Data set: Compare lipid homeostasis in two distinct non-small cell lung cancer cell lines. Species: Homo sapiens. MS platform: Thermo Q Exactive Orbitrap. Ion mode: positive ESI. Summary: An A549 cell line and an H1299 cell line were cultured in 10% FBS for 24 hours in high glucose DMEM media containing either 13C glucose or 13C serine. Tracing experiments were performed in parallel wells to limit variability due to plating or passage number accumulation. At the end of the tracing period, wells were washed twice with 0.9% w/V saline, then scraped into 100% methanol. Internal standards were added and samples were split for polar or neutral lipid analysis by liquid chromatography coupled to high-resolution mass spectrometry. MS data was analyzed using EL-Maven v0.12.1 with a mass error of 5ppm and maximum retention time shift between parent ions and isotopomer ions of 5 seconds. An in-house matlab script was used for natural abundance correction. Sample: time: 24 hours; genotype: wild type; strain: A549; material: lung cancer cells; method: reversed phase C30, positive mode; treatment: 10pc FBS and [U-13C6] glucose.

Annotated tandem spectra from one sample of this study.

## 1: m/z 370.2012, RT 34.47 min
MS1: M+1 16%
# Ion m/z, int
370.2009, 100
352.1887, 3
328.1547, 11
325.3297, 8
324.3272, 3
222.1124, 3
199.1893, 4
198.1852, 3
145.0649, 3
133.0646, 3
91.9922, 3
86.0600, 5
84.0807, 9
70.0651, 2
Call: Composition C22H28NO4+; not identified further.
Peaks: 370.2009: C22H28NO4+ (precursor) | 352.1887: C22H26NO3+ (loss of H2O) | 328.1547: C19H22NO4+ (loss of C3H6) | 222.1124: C12H16NO3+ (loss of C10H12O) | 145.0649: C10H9O+ | 133.0646: C9H9O+ | 86.0600: C4H8NO+ | 84.0807: C5H10N+ | 70.0651: C4H8N+

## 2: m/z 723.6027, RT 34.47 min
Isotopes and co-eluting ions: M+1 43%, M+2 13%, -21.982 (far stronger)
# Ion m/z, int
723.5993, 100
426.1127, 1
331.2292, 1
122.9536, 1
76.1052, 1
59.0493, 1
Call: Not annotated.

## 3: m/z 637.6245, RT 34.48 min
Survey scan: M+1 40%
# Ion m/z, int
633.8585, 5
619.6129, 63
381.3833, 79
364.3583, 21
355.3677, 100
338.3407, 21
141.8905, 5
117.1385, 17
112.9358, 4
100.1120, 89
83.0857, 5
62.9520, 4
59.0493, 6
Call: Likely formula C40H80N2O3 ([M+H]+, ion C40H81N2O3+). Class: Fatty Acyls.
Peaks: 619.6129: C40H79N2O2+ (loss of H2O) | 381.3833: C24H49N2O+ | 364.3583: C24H46NO+ | 355.3677: C22H47N2O+ | 338.3407: C22H44NO+ | 117.1385: C6H17N2+ | 100.1120: C6H14N+ | 83.0857: C6H11+ | 59.0493: C3H7O+

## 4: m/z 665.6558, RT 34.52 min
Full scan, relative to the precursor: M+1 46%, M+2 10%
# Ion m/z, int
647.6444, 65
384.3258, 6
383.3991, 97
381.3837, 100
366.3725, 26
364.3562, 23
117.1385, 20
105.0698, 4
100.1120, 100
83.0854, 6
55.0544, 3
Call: Likely formula C42H84N2O3 ([M+H]+, ion C42H85N2O3+). Class: Fatty Acyls.
Possible structures for C42H84N2O3 [M+H]+ (probability): CCCCCCCCCCCCCCCCCC(=O)NCCCCCCNC(=O)CCCCCCCCCCC(O)CCCCCC (in silico) (0.18) | CCCCCCCCCCCCCCCCCC(=O)NCCCCCCNC(=O)CC(O)CCCCCCCCCCCCCCC (in silico) (0.03) | other (0.79)
Peaks: 647.6444: C42H83N2O2+ (loss of H2O) | 383.3991: C24H51N2O+ | 381.3837: C24H49N2O+ | 366.3725: C24H48NO+ | 364.3562: C24H46NO+ | 117.1385: C6H17N2+ | 100.1120: C6H14N+ | 83.0854: C6H11+

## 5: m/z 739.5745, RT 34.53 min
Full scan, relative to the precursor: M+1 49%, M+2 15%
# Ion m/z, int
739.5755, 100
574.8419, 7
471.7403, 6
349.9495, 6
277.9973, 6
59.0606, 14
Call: Unassigned.

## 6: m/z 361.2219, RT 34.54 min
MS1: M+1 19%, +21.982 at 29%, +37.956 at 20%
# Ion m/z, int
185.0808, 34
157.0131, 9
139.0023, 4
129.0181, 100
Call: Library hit: Tributyl citrate; C18H32O7; [M+H]+; CCCCOC(=O)CC(O)(CC(=O)OCCCC)C(=O)OCCCC.
Peaks: 185.0808: C9H13O4+ (loss of C9H20O3) | 157.0131: C6H5O5+ | 129.0181: C5H5O4+

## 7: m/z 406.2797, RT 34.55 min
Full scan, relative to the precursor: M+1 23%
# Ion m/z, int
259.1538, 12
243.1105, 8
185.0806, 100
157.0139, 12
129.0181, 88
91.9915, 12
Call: Likely formula C20H36O7 ([M+NH4]+, ion C20H40NO7+). Class: Carboxylic acids and derivatives.
Possible structures for C20H36O7 [M+NH4]+ (probability): CCCCCCOC(=O)C(O)(CC(=O)OCCCC)CC(=O)OCCCC (0.28) | CCCCCCOC(=O)CC(O)(CC(=O)OCCCC)C(=O)OCCCC (in silico) (0.15) | tributyl 2-ethoxypropane-1,2,3-tricarboxylate, CCCCOC(=O)CC(CC(=O)OCCCC)(OCC)C(=O)OCCCC (0.04) | other (0.53)
Peaks: 259.1538: C13H23O5+ (loss of C7H17NO2) | 185.0806: C9H13O4+ | 157.0139: C6H5O5+ | 129.0181: C5H5O4+

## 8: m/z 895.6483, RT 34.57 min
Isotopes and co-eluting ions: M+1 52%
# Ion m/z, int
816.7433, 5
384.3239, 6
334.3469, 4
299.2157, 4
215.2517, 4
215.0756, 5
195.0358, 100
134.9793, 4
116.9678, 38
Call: No annotation.

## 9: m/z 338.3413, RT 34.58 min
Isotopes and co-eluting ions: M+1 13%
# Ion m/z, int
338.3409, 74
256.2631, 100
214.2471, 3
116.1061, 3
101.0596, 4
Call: Composition C22H44NO+; not identified further.
Possible structures for C22H43NO [M+H]+ (probability): N-cyclohexylhexadecanamide, CCCCCCCCCCCCCCCC(=O)NC1CCCCC1 (0.24) | other (0.76)
Peaks: 338.3409: C22H44NO+ (precursor) | 256.2631: C16H34NO+ (loss of C6H10)

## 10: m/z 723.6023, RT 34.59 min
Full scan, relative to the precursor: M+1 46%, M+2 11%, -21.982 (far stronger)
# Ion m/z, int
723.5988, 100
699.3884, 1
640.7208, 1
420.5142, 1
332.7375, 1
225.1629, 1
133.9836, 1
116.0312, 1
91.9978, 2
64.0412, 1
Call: Not annotated.

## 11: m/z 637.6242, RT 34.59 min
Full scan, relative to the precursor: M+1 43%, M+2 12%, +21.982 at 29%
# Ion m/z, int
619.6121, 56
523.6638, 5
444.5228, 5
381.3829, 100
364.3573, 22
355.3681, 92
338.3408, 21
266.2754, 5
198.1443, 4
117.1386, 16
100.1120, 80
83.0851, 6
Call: Likely formula C40H80N2O3 ([M+H]+, ion C40H81N2O3+). Class: Fatty Acyls.
Peaks: 619.6121: C40H79N2O2+ (loss of H2O) | 381.3829: C24H49N2O+ | 364.3573: C24H46NO+ | 355.3681: C22H47N2O+ | 338.3408: C22H44NO+ | 117.1386: C6H17N2+ | 100.1120: C6H14N+ | 83.0851: C6H11+

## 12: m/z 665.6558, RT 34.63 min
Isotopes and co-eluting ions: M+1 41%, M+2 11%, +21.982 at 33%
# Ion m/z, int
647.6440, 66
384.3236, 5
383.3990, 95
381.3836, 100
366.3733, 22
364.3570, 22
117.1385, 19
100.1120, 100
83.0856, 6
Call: Likely formula C42H84N2O3 ([M+H]+, ion C42H85N2O3+). Class: Fatty Acyls.
Possible structures for C42H84N2O3 [M+H]+ (probability): CCCCCCCCCCCCCCCCCC(=O)NCCCCCCNC(=O)CCCCCCCCCCC(O)CCCCCC (in silico) (0.18) | CCCCCCCCCCCCCCCCCC(=O)NCCCCCCNC(=O)CC(O)CCCCCCCCCCCCCCC (in silico) (0.03) | other (0.79)
Peaks: 647.6440: C42H83N2O2+ (loss of H2O) | 383.3990: C24H51N2O+ | 381.3836: C24H49N2O+ | 366.3733: C24H48NO+ | 364.3570: C24H46NO+ | 117.1385: C6H17N2+ | 100.1120: C6H14N+ | 83.0856: C6H11+

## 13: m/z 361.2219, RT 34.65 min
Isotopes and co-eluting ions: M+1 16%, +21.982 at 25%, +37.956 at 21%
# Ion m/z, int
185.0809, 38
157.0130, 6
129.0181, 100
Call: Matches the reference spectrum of Tributyl citrate. Formula C18H32O7, ion [M+H]+, structure CCCCOC(=O)CC(O)(CC(=O)OCCCC)C(=O)OCCCC. (Organic acids and derivatives / Carboxylic acids and derivatives).
Peaks: 185.0809: C9H13O4+ (loss of C9H20O3) | 157.0130: C6H5O5+ | 129.0181: C5H5O4+

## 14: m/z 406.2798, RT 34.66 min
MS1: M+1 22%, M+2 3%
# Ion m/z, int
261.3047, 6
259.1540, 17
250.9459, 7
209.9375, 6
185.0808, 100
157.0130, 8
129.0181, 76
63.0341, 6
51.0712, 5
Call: Likely formula C20H36O7 ([M+NH4]+, ion C20H40NO7+).
Possible structures for C20H36O7 [M+NH4]+ (probability): CCCCCCOC(=O)C(O)(CC(=O)OCCCC)CC(=O)OCCCC (0.28) | CCCCCCOC(=O)CC(O)(CC(=O)OCCCC)C(=O)OCCCC (in silico) (0.15) | tributyl 2-ethoxypropane-1,2,3-tricarboxylate, CCCCOC(=O)CC(CC(=O)OCCCC)(OCC)C(=O)OCCCC (0.04) | other (0.53)
Peaks: 259.1540: C13H23O5+ (loss of C7H17NO2) | 185.0808: C9H13O4+ | 157.0130: C6H5O5+ | 129.0181: C5H5O4+

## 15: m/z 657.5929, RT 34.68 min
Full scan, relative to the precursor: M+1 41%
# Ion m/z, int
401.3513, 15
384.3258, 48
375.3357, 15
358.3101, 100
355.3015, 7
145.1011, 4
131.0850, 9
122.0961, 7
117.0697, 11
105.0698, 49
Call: Tentative composition C42H77N2O3+.
Peaks: 401.3513: C26H45N2O+ | 384.3258: C26H42NO+ | 375.3357: C24H43N2O+ | 358.3101: C24H40NO+ | 145.1011: C11H13+ | 131.0850: C10H11+ | 122.0961: C8H12N+ | 117.0697: C9H9+ | 105.0698: C8H9+

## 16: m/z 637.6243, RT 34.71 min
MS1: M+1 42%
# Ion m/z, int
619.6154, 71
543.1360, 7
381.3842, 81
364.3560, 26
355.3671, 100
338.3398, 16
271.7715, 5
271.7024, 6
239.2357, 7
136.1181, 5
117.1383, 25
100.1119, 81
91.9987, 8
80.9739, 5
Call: Likely formula C40H80N2O3 ([M+H]+, ion C40H81N2O3+). Class: Fatty Acyls.
Peaks: 619.6154: C40H79N2O2+ (loss of H2O) | 381.3842: C24H49N2O+ | 364.3560: C24H46NO+ | 355.3671: C22H47N2O+ | 338.3398: C22H44NO+ | 239.2357: C16H31O+ | 117.1383: C6H17N2+ | 100.1119: C6H14N+

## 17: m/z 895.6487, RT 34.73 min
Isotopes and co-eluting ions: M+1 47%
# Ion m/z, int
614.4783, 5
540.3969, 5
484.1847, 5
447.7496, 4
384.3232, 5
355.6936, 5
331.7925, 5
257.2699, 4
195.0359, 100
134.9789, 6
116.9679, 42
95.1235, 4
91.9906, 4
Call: No annotation.

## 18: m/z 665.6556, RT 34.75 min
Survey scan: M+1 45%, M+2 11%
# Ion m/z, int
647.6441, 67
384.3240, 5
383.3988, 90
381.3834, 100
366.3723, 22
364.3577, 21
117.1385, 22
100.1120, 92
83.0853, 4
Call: Likely formula C42H84N2O3 ([M+H]+, ion C42H85N2O3+). Class: Fatty Acyls.
Possible structures for C42H84N2O3 [M+H]+ (probability): CCCCCCCCCCCCCCCCCC(=O)NCCCCCCNC(=O)CCCCCCCCCCC(O)CCCCCC (in silico) (0.18) | CCCCCCCCCCCCCCCCCC(=O)NCCCCCCNC(=O)CC(O)CCCCCCCCCCCCCCC (in silico) (0.03) | other (0.79)
Peaks: 647.6441: C42H83N2O2+ (loss of H2O) | 383.3988: C24H51N2O+ | 381.3834: C24H49N2O+ | 366.3723: C24H48NO+ | 364.3577: C24H46NO+ | 117.1385: C6H17N2+ | 100.1120: C6H14N+

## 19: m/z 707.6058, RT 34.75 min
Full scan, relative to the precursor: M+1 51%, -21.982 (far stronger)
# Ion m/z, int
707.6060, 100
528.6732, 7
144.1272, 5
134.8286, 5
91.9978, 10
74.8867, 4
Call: Unassigned.

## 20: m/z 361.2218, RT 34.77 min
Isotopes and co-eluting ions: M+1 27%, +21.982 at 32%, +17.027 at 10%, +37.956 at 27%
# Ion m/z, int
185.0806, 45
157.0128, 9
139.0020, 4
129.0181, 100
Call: C18H32O7, seen as [M+H]+. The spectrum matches Tributyl citrate, CCCCOC(=O)CC(O)(CC(=O)OCCCC)C(=O)OCCCC (MSI level 2). Class: Carboxylic acids and derivatives.
Peaks: 185.0806: C9H13O4+ (loss of C9H20O3) | 157.0128: C6H5O5+ | 129.0181: C5H5O4+

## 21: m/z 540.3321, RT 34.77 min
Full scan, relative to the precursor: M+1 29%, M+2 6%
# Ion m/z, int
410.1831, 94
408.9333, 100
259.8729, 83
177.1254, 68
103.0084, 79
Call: No annotation.

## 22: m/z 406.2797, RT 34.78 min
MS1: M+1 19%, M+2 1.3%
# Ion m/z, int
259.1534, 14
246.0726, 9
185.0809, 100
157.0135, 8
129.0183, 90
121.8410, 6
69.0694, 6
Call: Likely formula C20H36O7 ([M+NH4]+, ion C20H40NO7+). Class: Carboxylic acids and derivatives.
Possible structures for C20H36O7 [M+NH4]+ (probability): CCCCCCOC(=O)C(O)(CC(=O)OCCCC)CC(=O)OCCCC (0.28) | CCCCCCOC(=O)CC(O)(CC(=O)OCCCC)C(=O)OCCCC (in silico) (0.15) | tributyl 2-ethoxypropane-1,2,3-tricarboxylate, CCCCOC(=O)CC(CC(=O)OCCCC)(OCC)C(=O)OCCCC (0.04) | other (0.53)
Peaks: 259.1534: C13H23O5+ (loss of C7H17NO2) | 185.0809: C9H13O4+ | 157.0135: C6H5O5+ | 129.0183: C5H5O4+ | 69.0694: C5H9+

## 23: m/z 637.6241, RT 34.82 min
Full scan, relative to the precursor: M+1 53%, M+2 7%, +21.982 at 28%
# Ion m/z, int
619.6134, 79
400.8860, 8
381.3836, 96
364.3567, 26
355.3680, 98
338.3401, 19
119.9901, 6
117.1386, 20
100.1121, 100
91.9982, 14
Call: Likely formula C40H80N2O3 ([M+H]+, ion C40H81N2O3+). Class: Fatty Acyls.
Peaks: 619.6134: C40H79N2O2+ (loss of H2O) | 381.3836: C24H49N2O+ | 364.3567: C24H46NO+ | 355.3680: C22H47N2O+ | 338.3401: C22H44NO+ | 117.1386: C6H17N2+ | 100.1121: C6H14N+
